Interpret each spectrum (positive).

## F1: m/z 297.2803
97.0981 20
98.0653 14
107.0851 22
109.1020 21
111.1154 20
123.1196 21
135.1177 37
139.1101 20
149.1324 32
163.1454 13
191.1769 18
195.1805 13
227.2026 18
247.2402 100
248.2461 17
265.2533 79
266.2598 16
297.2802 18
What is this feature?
The ion is C19H37O2+. Class: Fatty Acyls. tR 11.9 min.

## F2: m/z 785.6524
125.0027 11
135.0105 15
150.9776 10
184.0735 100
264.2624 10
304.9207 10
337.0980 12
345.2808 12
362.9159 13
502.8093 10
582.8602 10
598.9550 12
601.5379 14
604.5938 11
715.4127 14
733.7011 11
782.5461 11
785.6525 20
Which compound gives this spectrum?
Fragments are those of a sphingomyelin. Mass fits SM 40:2;O2, C45H89N2O6P, as [M+H]+. Only the total of carbons and double bonds is known. tR 11.7 min.

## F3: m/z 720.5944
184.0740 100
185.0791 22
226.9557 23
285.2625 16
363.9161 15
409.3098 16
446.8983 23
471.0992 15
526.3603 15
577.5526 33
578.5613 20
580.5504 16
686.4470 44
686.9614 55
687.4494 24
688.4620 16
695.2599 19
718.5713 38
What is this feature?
ether phosphatidylcholine; PC O-32:0; C40H82NO7P; [M+H]+. Sum composition; the individual chains are not resolved. tR 12.9 min.

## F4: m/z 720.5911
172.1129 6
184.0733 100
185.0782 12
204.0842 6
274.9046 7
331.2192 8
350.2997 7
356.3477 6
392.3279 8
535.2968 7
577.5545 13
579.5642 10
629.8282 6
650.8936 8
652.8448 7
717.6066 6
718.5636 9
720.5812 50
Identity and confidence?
The ion is C40H83NO7P+. Class: Glycerophospholipids. tR 12.1 min.

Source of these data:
Source given for the study: mixed oral bacterial isolates
Acquired on: maXis
Sample metadata: material: biofilm extract
Data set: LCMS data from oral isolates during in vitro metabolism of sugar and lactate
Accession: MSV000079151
